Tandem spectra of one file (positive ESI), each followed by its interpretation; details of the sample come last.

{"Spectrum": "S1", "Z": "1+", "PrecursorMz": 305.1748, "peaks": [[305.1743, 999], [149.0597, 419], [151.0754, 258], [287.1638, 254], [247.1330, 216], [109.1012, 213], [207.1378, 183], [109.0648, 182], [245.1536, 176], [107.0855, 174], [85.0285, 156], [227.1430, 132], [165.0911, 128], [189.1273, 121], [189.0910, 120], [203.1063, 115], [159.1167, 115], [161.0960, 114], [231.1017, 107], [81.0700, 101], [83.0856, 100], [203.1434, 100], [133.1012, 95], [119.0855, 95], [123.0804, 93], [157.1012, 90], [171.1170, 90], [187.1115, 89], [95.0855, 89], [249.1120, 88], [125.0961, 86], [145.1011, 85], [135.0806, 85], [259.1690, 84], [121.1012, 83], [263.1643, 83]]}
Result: Composition C18H25O4+; not identified further. Estimated probability 1.00. Observed at 539 s.
Fragment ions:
81.0700 = C6H9+
83.0856 = C6H11+
85.0285 = C4H5O2+
95.0855 = C7H11+
107.0855 = C8H11+
109.0648 = C7H9O+
109.1012 = C8H13+
119.0855 = C9H11+
121.1012 = C9H13+
123.0804 = C8H11O+
125.0961 = C8H13O+
133.1012 = C10H13+
135.0806 = C9H11O+
145.1011 = C11H13+
149.0597 = C9H9O2+
151.0754 = C9H11O2+
157.1012 = C12H13+
159.1167 = C12H15+
161.0960 = C11H13O+
165.0911 = C10H13O2+
171.1170 = C13H15+
187.1115 = C13H15O+
189.0910 = C12H13O2+
189.1273 = C13H17O+
203.1063 = C13H15O2+
203.1434 = C14H19O+
207.1378 = C13H19O2+ (C5H6O2 lost)
227.1430 = C16H19O+ (C2H6O3 lost)
231.1017 = C14H15O3+ (C4H10O lost)
245.1536 = C16H21O2+ (C2H4O2 lost)
247.1330 = C15H19O3+ (C3H6O lost)
249.1120 = C14H17O4+ (C4H8 lost)
259.1690 = C17H23O2+ (CH2O2 lost)
263.1643 = C16H23O3+ (C2H2O lost)
287.1638 = C18H23O3+ (H2O lost)
305.1743 = C18H25O4+ (precursor)

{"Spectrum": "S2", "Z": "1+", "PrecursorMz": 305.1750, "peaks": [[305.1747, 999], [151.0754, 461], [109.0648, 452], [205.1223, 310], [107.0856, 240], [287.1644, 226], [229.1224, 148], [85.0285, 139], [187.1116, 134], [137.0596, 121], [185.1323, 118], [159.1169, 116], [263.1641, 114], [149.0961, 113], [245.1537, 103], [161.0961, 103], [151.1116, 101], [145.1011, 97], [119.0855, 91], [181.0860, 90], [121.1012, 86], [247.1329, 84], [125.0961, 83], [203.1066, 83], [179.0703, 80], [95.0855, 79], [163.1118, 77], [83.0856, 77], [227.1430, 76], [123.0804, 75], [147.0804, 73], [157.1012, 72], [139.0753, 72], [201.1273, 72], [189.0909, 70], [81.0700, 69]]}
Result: Composition C18H25O4+; not identified further. Estimated probability 1.00. Observed at 546 s.
Fragment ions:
81.0700 = C6H9+
83.0856 = C6H11+
85.0285 = C4H5O2+
95.0855 = C7H11+
107.0856 = C8H11+
109.0648 = C7H9O+
119.0855 = C9H11+
121.1012 = C9H13+
123.0804 = C8H11O+
125.0961 = C8H13O+
137.0596 = C8H9O2+
139.0753 = C8H11O2+
145.1011 = C11H13+
147.0804 = C10H11O+
149.0961 = C10H13O+
151.0754 = C9H11O2+
151.1116 = C10H15O+
157.1012 = C12H13+
159.1169 = C12H15+
161.0961 = C11H13O+
163.1118 = C11H15O+
179.0703 = C10H11O3+
181.0860 = C10H13O3+
185.1323 = C14H17+
187.1116 = C13H15O+
189.0909 = C12H13O2+
201.1273 = C14H17O+
203.1066 = C13H15O2+
205.1223 = C13H17O2+
227.1430 = C16H19O+ (C2H6O3 lost)
229.1224 = C15H17O2+ (C3H8O2 lost)
245.1537 = C16H21O2+ (C2H4O2 lost)
247.1329 = C15H19O3+ (C3H6O lost)
263.1641 = C16H23O3+ (C2H2O lost)
287.1644 = C18H23O3+ (H2O lost)
305.1747 = C18H25O4+ (precursor)

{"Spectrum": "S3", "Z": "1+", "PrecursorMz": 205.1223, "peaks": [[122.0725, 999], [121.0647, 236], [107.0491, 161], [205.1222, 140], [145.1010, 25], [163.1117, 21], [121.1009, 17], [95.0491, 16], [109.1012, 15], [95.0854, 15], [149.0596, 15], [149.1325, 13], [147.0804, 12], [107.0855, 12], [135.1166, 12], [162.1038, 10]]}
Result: Composition C13H17O2+; not identified further. Estimated probability 1.00. Observed at 541 s.
Fragment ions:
107.0491 = C7H7O+ (C6H10O lost)
121.0647 = C8H9O+ (C5H8O lost)
122.0725 = C8H10O+•
205.1222 = C13H17O2+ (precursor)

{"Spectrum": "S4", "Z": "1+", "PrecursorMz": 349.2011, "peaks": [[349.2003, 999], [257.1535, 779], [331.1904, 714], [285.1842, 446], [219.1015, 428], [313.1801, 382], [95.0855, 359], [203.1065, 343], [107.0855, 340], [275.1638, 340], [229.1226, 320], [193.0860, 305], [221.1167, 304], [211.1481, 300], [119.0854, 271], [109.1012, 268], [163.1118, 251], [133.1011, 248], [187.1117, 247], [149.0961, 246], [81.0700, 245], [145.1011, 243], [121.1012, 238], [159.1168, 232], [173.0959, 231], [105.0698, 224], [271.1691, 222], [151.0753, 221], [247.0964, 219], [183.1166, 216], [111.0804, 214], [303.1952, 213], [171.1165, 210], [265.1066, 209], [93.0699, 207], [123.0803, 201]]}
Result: Likely formula C20H28O5 ([M+H]+, ion C20H29O5+). Estimated probability 0.88. Observed at 534 s.
Fragment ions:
81.0700 = C6H9+
93.0699 = C7H9+
95.0855 = C7H11+
105.0698 = C8H9+
107.0855 = C8H11+
109.1012 = C8H13+
111.0804 = C7H11O+
119.0854 = C9H11+
121.1012 = C9H13+
123.0803 = C8H11O+
133.1011 = C10H13+
145.1011 = C11H13+
149.0961 = C10H13O+
151.0753 = C9H11O2+
159.1168 = C12H15+
163.1118 = C11H15O+
171.1165 = C13H15+
173.0959 = C12H13O+
183.1166 = C14H15+
187.1117 = C13H15O+
193.0860 = C11H13O3+
203.1065 = C13H15O2+
211.1481 = C16H19+
219.1015 = C13H15O3+
221.1167 = C13H17O3+
229.1226 = C15H17O2+
247.0964 = C14H15O4+
257.1535 = C17H21O2+ (C3H8O3 lost)
265.1066 = C14H17O5+ (C6H12 lost)
271.1691 = C18H23O2+ (C2H6O3 lost)
275.1638 = C17H23O3+ (C3H6O2 lost)
285.1842 = C19H25O2+ (CH2O2 + H2O lost)
303.1952 = C19H27O3+ (CH2O2 lost)
313.1801 = C20H25O3+ (2 H2O lost)
331.1904 = C20H27O4+ (H2O lost)
349.2003 = C20H29O5+ (precursor)

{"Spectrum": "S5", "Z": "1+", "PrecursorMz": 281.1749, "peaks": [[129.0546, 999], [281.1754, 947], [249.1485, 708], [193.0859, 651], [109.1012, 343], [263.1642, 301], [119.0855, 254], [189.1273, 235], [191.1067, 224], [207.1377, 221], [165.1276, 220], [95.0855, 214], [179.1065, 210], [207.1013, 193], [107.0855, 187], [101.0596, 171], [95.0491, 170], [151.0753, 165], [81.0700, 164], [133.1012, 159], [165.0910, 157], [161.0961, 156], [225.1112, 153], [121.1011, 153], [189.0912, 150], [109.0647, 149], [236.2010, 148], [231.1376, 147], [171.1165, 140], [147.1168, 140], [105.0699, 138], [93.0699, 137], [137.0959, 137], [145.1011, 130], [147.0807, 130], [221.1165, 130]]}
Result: Composition C16H25O4+; not identified further. Estimated probability 1.00. Observed at 531 s.
Fragment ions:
81.0700 = C6H9+
93.0699 = C7H9+
95.0491 = C6H7O+
95.0855 = C7H11+
101.0596 = C5H9O2+
105.0699 = C8H9+
107.0855 = C8H11+
109.0647 = C7H9O+
109.1012 = C8H13+
119.0855 = C9H11+
121.1011 = C9H13+
129.0546 = C6H9O3+
133.1012 = C10H13+
137.0959 = C9H13O+
145.1011 = C11H13+
147.0807 = C10H11O+
147.1168 = C11H15+
151.0753 = C9H11O2+
161.0961 = C11H13O+
165.0910 = C10H13O2+
165.1276 = C11H17O+
171.1165 = C13H15+
179.1065 = C11H15O2+
189.1273 = C13H17O+ (C3H8O3 lost)
191.1067 = C12H15O2+ (C4H10O2 lost)
193.0859 = C11H13O3+ (C5H12O lost)
207.1013 = C12H15O3+ (C4H10O lost)
207.1377 = C13H19O2+ (C3H6O2 lost)
221.1165 = C13H17O3+ (C3H8O lost)
225.1112 = C12H17O4+ (C4H8 lost)
231.1376 = C15H19O2+ (CH6O2 lost)
249.1485 = C15H21O3+ (CH4O lost)
263.1642 = C16H23O3+ (H2O lost)
281.1754 = C16H25O4+ (precursor)

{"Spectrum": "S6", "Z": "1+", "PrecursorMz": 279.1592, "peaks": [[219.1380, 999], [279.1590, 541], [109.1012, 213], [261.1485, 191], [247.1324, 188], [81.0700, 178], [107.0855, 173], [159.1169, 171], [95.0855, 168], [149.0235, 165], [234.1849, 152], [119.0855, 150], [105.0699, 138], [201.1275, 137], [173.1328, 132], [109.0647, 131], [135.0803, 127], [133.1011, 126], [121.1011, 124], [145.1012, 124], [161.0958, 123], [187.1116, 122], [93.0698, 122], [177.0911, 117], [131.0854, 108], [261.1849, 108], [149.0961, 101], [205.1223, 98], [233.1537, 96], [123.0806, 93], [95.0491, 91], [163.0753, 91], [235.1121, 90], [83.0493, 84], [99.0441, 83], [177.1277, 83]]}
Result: Likely formula C16H22O4 ([M+H]+, ion C16H23O4+). Estimated probability 0.89. Observed at 540 s.
Fragment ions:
81.0700 = C6H9+
83.0493 = C5H7O+
93.0698 = C7H9+
95.0491 = C6H7O+
95.0855 = C7H11+
99.0441 = C5H7O2+
105.0699 = C8H9+
107.0855 = C8H11+
109.0647 = C7H9O+
109.1012 = C8H13+
119.0855 = C9H11+
121.1011 = C9H13+
123.0806 = C8H11O+
131.0854 = C10H11+
133.1011 = C10H13+
135.0803 = C9H11O+
145.1012 = C11H13+
149.0235 = C8H5O3+
149.0961 = C10H13O+
159.1169 = C12H15+
161.0958 = C11H13O+
163.0753 = C10H11O2+
173.1328 = C13H17+
177.0911 = C11H13O2+
177.1277 = C12H17O+
187.1116 = C13H15O+ (C3H8O3 lost)
201.1275 = C14H17O+ (C2H6O3 lost)
205.1223 = C13H17O2+ (C3H6O2 lost)
219.1380 = C14H19O2+ (C2H4O2 lost)
233.1537 = C15H21O2+ (CH2O2 lost)
247.1324 = C15H19O3+ (CH4O lost)
261.1485 = C16H21O3+ (H2O lost)
279.1590 = C16H23O4+ (precursor)

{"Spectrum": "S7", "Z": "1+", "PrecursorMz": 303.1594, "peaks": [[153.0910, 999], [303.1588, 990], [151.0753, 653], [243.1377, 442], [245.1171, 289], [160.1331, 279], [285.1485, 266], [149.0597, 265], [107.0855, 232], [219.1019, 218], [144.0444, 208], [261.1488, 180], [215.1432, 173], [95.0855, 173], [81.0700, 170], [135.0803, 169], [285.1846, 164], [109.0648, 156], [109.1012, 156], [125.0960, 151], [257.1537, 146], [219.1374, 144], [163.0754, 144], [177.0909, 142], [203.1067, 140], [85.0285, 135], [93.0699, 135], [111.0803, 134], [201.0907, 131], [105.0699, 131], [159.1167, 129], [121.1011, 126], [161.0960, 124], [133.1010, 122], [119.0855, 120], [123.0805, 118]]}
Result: Composition C18H23O4+; not identified further. Estimated probability 1.00. Observed at 533 s.
Fragment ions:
81.0700 = C6H9+
85.0285 = C4H5O2+
93.0699 = C7H9+
95.0855 = C7H11+
105.0699 = C8H9+
107.0855 = C8H11+
109.0648 = C7H9O+
109.1012 = C8H13+
111.0803 = C7H11O+
119.0855 = C9H11+
121.1011 = C9H13+
123.0805 = C8H11O+
125.0960 = C8H13O+
133.1010 = C10H13+
135.0803 = C9H11O+
149.0597 = C9H9O2+
151.0753 = C9H11O2+
153.0910 = C9H13O2+
159.1167 = C12H15+
161.0960 = C11H13O+
163.0754 = C10H11O2+
177.0909 = C11H13O2+
201.0907 = C13H13O2+
203.1067 = C13H15O2+
215.1432 = C15H19O+ (C3H4O3 lost)
219.1019 = C13H15O3+ (C5H8O lost)
219.1374 = C14H19O2+ (C4H4O2 lost)
243.1377 = C16H19O2+ (C2H4O2 lost)
245.1171 = C15H17O3+ (C3H6O lost)
257.1537 = C17H21O2+ (CH2O2 lost)
261.1488 = C16H21O3+ (C2H2O lost)
285.1485 = C18H21O3+ (H2O lost)
303.1588 = C18H23O4+ (precursor)

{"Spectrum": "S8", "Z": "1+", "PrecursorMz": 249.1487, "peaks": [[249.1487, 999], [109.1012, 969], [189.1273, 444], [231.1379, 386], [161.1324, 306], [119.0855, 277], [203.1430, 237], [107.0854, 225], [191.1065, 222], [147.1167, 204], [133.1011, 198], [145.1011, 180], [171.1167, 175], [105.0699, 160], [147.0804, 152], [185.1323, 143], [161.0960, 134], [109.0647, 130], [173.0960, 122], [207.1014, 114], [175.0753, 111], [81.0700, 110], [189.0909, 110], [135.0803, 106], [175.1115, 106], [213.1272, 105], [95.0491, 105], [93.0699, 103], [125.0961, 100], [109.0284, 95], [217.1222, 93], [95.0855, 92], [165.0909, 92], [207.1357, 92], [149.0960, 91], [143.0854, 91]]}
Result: Composition C15H21O3+; not identified further. Estimated probability 1.00. Observed at 540 s.
Fragment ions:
81.0700 = C6H9+
93.0699 = C7H9+
95.0491 = C6H7O+
95.0855 = C7H11+
105.0699 = C8H9+
107.0854 = C8H11+
109.0284 = C6H5O2+
109.0647 = C7H9O+
109.1012 = C8H13+
119.0855 = C9H11+
125.0961 = C8H13O+
133.1011 = C10H13+
135.0803 = C9H11O+
143.0854 = C11H11+
145.1011 = C11H13+
147.0804 = C10H11O+
147.1167 = C11H15+
149.0960 = C10H13O+
161.0960 = C11H13O+ (C4H8O2 lost)
161.1324 = C12H17+ (C3H4O3 lost)
165.0909 = C10H13O2+ (C5H8O lost)
171.1167 = C13H15+ (C2H6O3 lost)
173.0960 = C12H13O+ (C3H8O2 lost)
175.0753 = C11H11O2+ (C4H10O lost)
175.1115 = C12H15O+ (C3H6O2 lost)
185.1323 = C14H17+ (CH2O2 + H2O lost)
189.0909 = C12H13O2+ (C3H8O lost)
189.1273 = C13H17O+ (C2H4O2 lost)
191.1065 = C12H15O2+ (C3H6O lost)
203.1430 = C14H19O+ (CH2O2 lost)
207.1014 = C12H15O3+ (C3H6 lost)
213.1272 = C15H17O+ (2 H2O lost)
217.1222 = C14H17O2+ (CH4O lost)
231.1379 = C15H19O2+ (H2O lost)
249.1487 = C15H21O3+ (precursor)

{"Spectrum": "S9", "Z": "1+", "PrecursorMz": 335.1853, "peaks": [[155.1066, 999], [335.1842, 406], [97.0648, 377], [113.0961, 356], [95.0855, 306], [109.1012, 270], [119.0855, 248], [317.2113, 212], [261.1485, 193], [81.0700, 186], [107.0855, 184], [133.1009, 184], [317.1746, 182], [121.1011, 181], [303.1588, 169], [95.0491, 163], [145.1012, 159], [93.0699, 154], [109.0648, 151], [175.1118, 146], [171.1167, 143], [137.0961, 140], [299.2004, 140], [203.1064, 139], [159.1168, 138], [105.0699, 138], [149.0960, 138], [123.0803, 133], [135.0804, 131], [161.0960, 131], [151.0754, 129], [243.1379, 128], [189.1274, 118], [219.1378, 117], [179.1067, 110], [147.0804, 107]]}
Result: Composition C19H27O5+; not identified further. Estimated probability 0.99. Observed at 538 s.
Fragment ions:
81.0700 = C6H9+
93.0699 = C7H9+
95.0491 = C6H7O+
95.0855 = C7H11+
97.0648 = C6H9O+
105.0699 = C8H9+
107.0855 = C8H11+
109.0648 = C7H9O+
109.1012 = C8H13+
113.0961 = C7H13O+
119.0855 = C9H11+
121.1011 = C9H13+
123.0803 = C8H11O+
133.1009 = C10H13+
135.0804 = C9H11O+
137.0961 = C9H13O+
145.1012 = C11H13+
147.0804 = C10H11O+
149.0960 = C10H13O+
151.0754 = C9H11O2+
155.1066 = C9H15O2+
159.1168 = C12H15+
161.0960 = C11H13O+
171.1167 = C13H15+
175.1118 = C12H15O+
179.1067 = C11H15O2+
189.1274 = C13H17O+
203.1064 = C13H15O2+
219.1378 = C14H19O2+
243.1379 = C16H19O2+ (C3H8O3 lost)
261.1485 = C16H21O3+ (C3H6O2 lost)
303.1588 = C18H23O4+ (CH4O lost)
317.1746 = C19H25O4+ (H2O lost)
335.1842 = C19H27O5+ (precursor)

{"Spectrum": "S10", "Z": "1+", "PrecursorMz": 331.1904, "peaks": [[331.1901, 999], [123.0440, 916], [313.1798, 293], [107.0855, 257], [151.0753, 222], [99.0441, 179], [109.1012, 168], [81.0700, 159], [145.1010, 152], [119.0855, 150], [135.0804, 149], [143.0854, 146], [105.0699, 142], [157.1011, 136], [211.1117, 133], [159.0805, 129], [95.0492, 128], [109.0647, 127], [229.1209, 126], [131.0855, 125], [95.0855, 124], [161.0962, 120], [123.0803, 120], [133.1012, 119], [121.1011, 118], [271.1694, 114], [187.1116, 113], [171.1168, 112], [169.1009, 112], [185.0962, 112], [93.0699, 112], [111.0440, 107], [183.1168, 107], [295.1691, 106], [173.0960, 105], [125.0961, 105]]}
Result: Composition C20H27O4+; not identified further. Estimated probability 1.00. May be an in-source fragment of S4. Observed at 538 s.
Fragment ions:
81.0700 = C6H9+
93.0699 = C7H9+
95.0492 = C6H7O+
95.0855 = C7H11+
99.0441 = C5H7O2+
105.0699 = C8H9+
107.0855 = C8H11+
109.0647 = C7H9O+
109.1012 = C8H13+
111.0440 = C6H7O2+
119.0855 = C9H11+
121.1011 = C9H13+
123.0440 = C7H7O2+
123.0803 = C8H11O+
125.0961 = C8H13O+
131.0855 = C10H11+
133.1012 = C10H13+
135.0804 = C9H11O+
143.0854 = C11H11+
145.1010 = C11H13+
151.0753 = C9H11O2+
157.1011 = C12H13+
159.0805 = C11H11O+
161.0962 = C11H13O+
169.1009 = C13H13+
171.1168 = C13H15+
173.0960 = C12H13O+
183.1168 = C14H15+
185.0962 = C13H13O+
187.1116 = C13H15O+
211.1117 = C15H15O+
271.1694 = C18H23O2+ (C2H4O2 lost)
295.1691 = C20H23O2+ (2 H2O lost)
313.1798 = C20H25O3+ (H2O lost)
331.1901 = C20H27O4+ (precursor)

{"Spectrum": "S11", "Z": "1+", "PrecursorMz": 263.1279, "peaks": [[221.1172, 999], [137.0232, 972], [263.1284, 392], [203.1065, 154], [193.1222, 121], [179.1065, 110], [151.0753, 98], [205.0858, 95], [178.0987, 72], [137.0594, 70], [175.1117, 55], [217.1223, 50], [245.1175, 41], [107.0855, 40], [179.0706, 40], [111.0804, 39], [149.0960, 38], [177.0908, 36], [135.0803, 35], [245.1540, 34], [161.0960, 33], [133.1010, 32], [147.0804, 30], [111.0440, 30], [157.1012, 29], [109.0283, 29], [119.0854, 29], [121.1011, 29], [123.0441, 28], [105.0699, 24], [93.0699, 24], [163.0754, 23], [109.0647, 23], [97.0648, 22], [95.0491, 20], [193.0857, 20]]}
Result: Composition C15H19O4+; not identified further. Estimated probability 1.00. Observed at 536 s.
Fragment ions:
107.0855 = C8H11+
137.0232 = C7H5O3+
137.0594 = C8H9O2+
151.0753 = C9H11O2+
175.1117 = C12H15O+ (C3H4O3 lost)
179.1065 = C11H15O2+ (C4H4O2 lost)
193.1222 = C12H17O2+ (C3H2O2 lost)
203.1065 = C13H15O2+ (C2H4O2 lost)
205.0858 = C12H13O3+ (C3H6O lost)
217.1223 = C14H17O2+ (CH2O2 lost)
221.1172 = C13H17O3+ (C2H2O lost)
245.1175 = C15H17O3+ (H2O lost)
263.1284 = C15H19O4+ (precursor)

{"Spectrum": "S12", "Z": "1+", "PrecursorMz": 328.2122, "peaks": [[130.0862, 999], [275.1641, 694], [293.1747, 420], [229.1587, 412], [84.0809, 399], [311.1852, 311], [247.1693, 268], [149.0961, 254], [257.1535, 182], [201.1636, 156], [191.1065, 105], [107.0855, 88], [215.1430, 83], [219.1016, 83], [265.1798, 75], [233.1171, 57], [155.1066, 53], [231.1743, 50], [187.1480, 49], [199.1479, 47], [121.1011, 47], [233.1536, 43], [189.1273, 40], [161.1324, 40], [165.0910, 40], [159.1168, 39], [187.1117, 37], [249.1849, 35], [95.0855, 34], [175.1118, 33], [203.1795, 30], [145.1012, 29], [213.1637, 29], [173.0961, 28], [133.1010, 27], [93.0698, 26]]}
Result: Composition C17H30NO5+; not identified further. Estimated probability 0.99. Observed at 543 s.
Fragment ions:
84.0809 = C5H10N+
107.0855 = C8H11+
121.1011 = C9H13+
130.0862 = C6H12NO2+
149.0961 = C10H13O+
155.1066 = C9H15O2+
187.1480 = C14H19+
199.1479 = C15H19+
201.1636 = C15H21+
215.1430 = C15H19O+
229.1587 = C16H21O+ (CH9NO4 lost)
231.1743 = C16H23O+ (CH7NO4 lost)
233.1171 = C14H17O3+ (C3H13NO2 lost)
233.1536 = C15H21O2+ (C2H9NO3 lost)
247.1693 = C16H23O2+ (CH7NO3 lost)
257.1535 = C17H21O2+ (H9NO3 lost)
265.1798 = C16H25O3+ (CH5NO2 lost)
275.1641 = C17H23O3+ (2 H2O + NH3 lost)
293.1747 = C17H25O4+ (H2O + NH3 lost)
311.1852 = C17H27O5+ (NH3 lost)

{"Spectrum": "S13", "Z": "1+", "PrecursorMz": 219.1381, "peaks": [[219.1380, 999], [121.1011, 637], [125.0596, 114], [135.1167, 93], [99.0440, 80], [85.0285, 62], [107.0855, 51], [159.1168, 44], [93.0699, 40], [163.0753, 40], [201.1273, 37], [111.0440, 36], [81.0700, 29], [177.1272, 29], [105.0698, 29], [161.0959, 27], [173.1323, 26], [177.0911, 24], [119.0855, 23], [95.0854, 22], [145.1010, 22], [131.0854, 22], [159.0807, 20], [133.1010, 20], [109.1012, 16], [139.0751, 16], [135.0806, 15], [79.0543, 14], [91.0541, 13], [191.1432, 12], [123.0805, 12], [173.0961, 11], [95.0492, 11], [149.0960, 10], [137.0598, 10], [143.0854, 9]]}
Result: Composition C14H19O2+; not identified further. Estimated probability 1.00. Observed at 531 s.
Fragment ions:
81.0700 = C6H9+
85.0285 = C4H5O2+
93.0699 = C7H9+
99.0440 = C5H7O2+
105.0698 = C8H9+
107.0855 = C8H11+
111.0440 = C6H7O2+
121.1011 = C9H13+ (C5H6O2 lost)
125.0596 = C7H9O2+ (C7H10 lost)
135.1167 = C10H15+ (C4H4O2 lost)
159.1168 = C12H15+ (C2H4O2 lost)
161.0959 = C11H13O+ (C3H6O lost)
163.0753 = C10H11O2+ (C4H8 lost)
173.1323 = C13H17+ (CH2O2 lost)
177.1272 = C12H17O+ (C2H2O lost)
201.1273 = C14H17O+ (H2O lost)
219.1380 = C14H19O2+ (precursor)

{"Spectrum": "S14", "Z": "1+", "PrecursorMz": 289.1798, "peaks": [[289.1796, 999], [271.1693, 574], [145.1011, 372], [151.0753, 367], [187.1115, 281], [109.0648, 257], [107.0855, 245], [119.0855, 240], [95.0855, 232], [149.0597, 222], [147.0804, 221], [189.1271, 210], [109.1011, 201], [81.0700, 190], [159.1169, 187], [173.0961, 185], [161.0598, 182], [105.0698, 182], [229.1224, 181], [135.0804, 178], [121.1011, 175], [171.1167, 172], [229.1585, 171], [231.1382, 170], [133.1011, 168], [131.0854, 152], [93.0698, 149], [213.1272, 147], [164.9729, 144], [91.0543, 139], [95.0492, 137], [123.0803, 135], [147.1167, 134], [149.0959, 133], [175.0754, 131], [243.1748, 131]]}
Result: Composition C18H25O3+; not identified further. Estimated probability 1.00. Observed at 540 s.
Fragment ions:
81.0700 = C6H9+
91.0543 = C7H7+
93.0698 = C7H9+
95.0492 = C6H7O+
95.0855 = C7H11+
105.0698 = C8H9+
107.0855 = C8H11+
109.0648 = C7H9O+
109.1011 = C8H13+
119.0855 = C9H11+
121.1011 = C9H13+
123.0803 = C8H11O+
131.0854 = C10H11+
133.1011 = C10H13+
135.0804 = C9H11O+
145.1011 = C11H13+
147.0804 = C10H11O+
147.1167 = C11H15+
149.0597 = C9H9O2+
149.0959 = C10H13O+
151.0753 = C9H11O2+
159.1169 = C12H15+
161.0598 = C10H9O2+
171.1167 = C13H15+
173.0961 = C12H13O+
175.0754 = C11H11O2+
187.1115 = C13H15O+
189.1271 = C13H17O+
213.1272 = C15H17O+ (C3H8O2 lost)
229.1224 = C15H17O2+ (C3H8O lost)
229.1585 = C16H21O+ (C2H4O2 lost)
231.1382 = C15H19O2+ (C3H6O lost)
243.1748 = C17H23O+ (CH2O2 lost)
271.1693 = C18H23O2+ (H2O lost)
289.1796 = C18H25O3+ (precursor)

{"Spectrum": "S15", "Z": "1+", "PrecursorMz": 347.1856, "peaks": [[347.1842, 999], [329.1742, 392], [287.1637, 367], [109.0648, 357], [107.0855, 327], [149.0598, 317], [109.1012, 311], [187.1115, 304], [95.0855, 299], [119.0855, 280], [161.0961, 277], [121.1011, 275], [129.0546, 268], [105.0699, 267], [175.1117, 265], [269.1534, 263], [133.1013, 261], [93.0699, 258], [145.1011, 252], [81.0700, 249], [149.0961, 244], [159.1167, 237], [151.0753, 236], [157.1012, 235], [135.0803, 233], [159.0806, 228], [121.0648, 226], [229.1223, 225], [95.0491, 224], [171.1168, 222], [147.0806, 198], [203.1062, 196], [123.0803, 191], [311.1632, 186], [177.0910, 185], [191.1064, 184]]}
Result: Composition C20H27O5+; not identified further. Estimated probability 0.98. Observed at 541 s.
Fragment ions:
81.0700 = C6H9+
93.0699 = C7H9+
95.0491 = C6H7O+
95.0855 = C7H11+
105.0699 = C8H9+
107.0855 = C8H11+
109.0648 = C7H9O+
109.1012 = C8H13+
119.0855 = C9H11+
121.0648 = C8H9O+
121.1011 = C9H13+
123.0803 = C8H11O+
129.0546 = C6H9O3+
133.1013 = C10H13+
135.0803 = C9H11O+
145.1011 = C11H13+
147.0806 = C10H11O+
149.0598 = C9H9O2+
149.0961 = C10H13O+
151.0753 = C9H11O2+
157.1012 = C12H13+
159.0806 = C11H11O+
159.1167 = C12H15+
161.0961 = C11H13O+
171.1168 = C13H15+
175.1117 = C12H15O+
177.0910 = C11H13O2+
187.1115 = C13H15O+
191.1064 = C12H15O2+
203.1062 = C13H15O2+
229.1223 = C15H17O2+
269.1534 = C18H21O2+ (C2H6O3 lost)
287.1637 = C18H23O3+ (C2H4O2 lost)
311.1632 = C20H23O3+ (2 H2O lost)
329.1742 = C20H25O4+ (H2O lost)
347.1842 = C20H27O5+ (precursor)

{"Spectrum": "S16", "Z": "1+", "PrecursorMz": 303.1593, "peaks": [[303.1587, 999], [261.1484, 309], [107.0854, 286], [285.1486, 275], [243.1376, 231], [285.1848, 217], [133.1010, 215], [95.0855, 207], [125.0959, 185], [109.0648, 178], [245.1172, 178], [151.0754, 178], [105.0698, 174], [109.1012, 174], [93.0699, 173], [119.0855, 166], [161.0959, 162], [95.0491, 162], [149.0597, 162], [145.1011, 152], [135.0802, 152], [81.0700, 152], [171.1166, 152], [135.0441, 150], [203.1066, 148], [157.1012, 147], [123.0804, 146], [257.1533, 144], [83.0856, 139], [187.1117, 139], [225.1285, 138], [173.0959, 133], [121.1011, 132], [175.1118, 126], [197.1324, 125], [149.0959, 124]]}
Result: Composition C18H23O4+; not identified further. Estimated probability 1.00. Observed at 542 s.
Fragment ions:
81.0700 = C6H9+
83.0856 = C6H11+
93.0699 = C7H9+
95.0491 = C6H7O+
95.0855 = C7H11+
105.0698 = C8H9+
107.0854 = C8H11+
109.0648 = C7H9O+
109.1012 = C8H13+
119.0855 = C9H11+
121.1011 = C9H13+
123.0804 = C8H11O+
125.0959 = C8H13O+
133.1010 = C10H13+
135.0441 = C8H7O2+
135.0802 = C9H11O+
145.1011 = C11H13+
149.0597 = C9H9O2+
149.0959 = C10H13O+
151.0754 = C9H11O2+
157.1012 = C12H13+
161.0959 = C11H13O+
171.1166 = C13H15+
173.0959 = C12H13O+
175.1118 = C12H15O+
187.1117 = C13H15O+
197.1324 = C15H17+
203.1066 = C13H15O2+
243.1376 = C16H19O2+ (C2H4O2 lost)
245.1172 = C15H17O3+ (C3H6O lost)
257.1533 = C17H21O2+ (CH2O2 lost)
261.1484 = C16H21O3+ (C2H2O lost)
285.1486 = C18H21O3+ (H2O lost)
303.1587 = C18H23O4+ (precursor)

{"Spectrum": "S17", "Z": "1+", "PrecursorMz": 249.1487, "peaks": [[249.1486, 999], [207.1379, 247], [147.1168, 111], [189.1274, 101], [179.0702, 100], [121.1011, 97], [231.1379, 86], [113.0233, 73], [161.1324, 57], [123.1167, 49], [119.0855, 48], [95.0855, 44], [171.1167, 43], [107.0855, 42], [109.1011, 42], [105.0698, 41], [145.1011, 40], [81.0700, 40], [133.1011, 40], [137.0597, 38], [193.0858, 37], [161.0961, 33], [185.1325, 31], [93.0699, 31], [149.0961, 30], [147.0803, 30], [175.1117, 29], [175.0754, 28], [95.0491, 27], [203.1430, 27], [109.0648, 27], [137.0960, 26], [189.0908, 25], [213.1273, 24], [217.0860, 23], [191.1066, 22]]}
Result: Composition C15H21O3+; not identified further. Estimated probability 1.00. Observed at 533 s.
Fragment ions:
81.0700 = C6H9+
93.0699 = C7H9+
95.0491 = C6H7O+
95.0855 = C7H11+
105.0698 = C8H9+
107.0855 = C8H11+
109.0648 = C7H9O+
109.1011 = C8H13+
113.0233 = C5H5O3+
119.0855 = C9H11+
121.1011 = C9H13+
123.1167 = C9H15+
133.1011 = C10H13+
137.0597 = C8H9O2+
137.0960 = C9H13O+
145.1011 = C11H13+
147.0803 = C10H11O+
147.1168 = C11H15+
149.0961 = C10H13O+
161.0961 = C11H13O+ (C4H8O2 lost)
161.1324 = C12H17+ (C3H4O3 lost)
171.1167 = C13H15+ (C2H6O3 lost)
175.0754 = C11H11O2+ (C4H10O lost)
175.1117 = C12H15O+ (C3H6O2 lost)
179.0702 = C10H11O3+ (C5H10 lost)
185.1325 = C14H17+ (CH2O2 + H2O lost)
189.0908 = C12H13O2+ (C3H8O lost)
189.1274 = C13H17O+ (C2H4O2 lost)
191.1066 = C12H15O2+ (C3H6O lost)
193.0858 = C11H13O3+ (C4H8 lost)
203.1430 = C14H19O+ (CH2O2 lost)
207.1379 = C13H19O2+ (C2H2O lost)
213.1273 = C15H17O+ (2 H2O lost)
231.1379 = C15H19O2+ (H2O lost)
249.1486 = C15H21O3+ (precursor)

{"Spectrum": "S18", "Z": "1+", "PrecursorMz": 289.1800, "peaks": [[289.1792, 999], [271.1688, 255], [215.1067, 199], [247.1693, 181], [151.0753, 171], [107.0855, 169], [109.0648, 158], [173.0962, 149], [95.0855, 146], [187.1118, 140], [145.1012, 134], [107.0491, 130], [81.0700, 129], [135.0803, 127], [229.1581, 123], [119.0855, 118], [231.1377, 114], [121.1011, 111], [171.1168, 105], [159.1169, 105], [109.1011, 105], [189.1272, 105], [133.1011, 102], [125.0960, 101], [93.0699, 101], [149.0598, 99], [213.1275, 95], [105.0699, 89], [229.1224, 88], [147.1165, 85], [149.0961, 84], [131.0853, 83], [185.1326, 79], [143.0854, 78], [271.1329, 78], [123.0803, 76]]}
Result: Composition C18H25O3+; not identified further. Estimated probability 0.99. Observed at 533 s.
Fragment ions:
81.0700 = C6H9+
93.0699 = C7H9+
95.0855 = C7H11+
105.0699 = C8H9+
107.0491 = C7H7O+
107.0855 = C8H11+
109.0648 = C7H9O+
109.1011 = C8H13+
119.0855 = C9H11+
121.1011 = C9H13+
123.0803 = C8H11O+
125.0960 = C8H13O+
131.0853 = C10H11+
133.1011 = C10H13+
135.0803 = C9H11O+
143.0854 = C11H11+
145.1012 = C11H13+
147.1165 = C11H15+
149.0598 = C9H9O2+
149.0961 = C10H13O+
151.0753 = C9H11O2+
159.1169 = C12H15+
171.1168 = C13H15+
173.0962 = C12H13O+
185.1326 = C14H17+
187.1118 = C13H15O+
189.1272 = C13H17O+
213.1275 = C15H17O+ (C3H8O2 lost)
215.1067 = C14H15O2+ (C4H10O lost)
229.1224 = C15H17O2+ (C3H8O lost)
229.1581 = C16H21O+ (C2H4O2 lost)
231.1377 = C15H19O2+ (C3H6O lost)
247.1693 = C16H23O2+ (C2H2O lost)
271.1688 = C18H23O2+ (H2O lost)
289.1792 = C18H25O3+ (precursor)

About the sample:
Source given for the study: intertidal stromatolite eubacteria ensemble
Mass spectrometer: Q Exactive
Extract: methanol (100%)
Material: pool water (dissolved organic matter)
Method: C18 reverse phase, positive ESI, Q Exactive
Site: S9
Setting: marine water
Project: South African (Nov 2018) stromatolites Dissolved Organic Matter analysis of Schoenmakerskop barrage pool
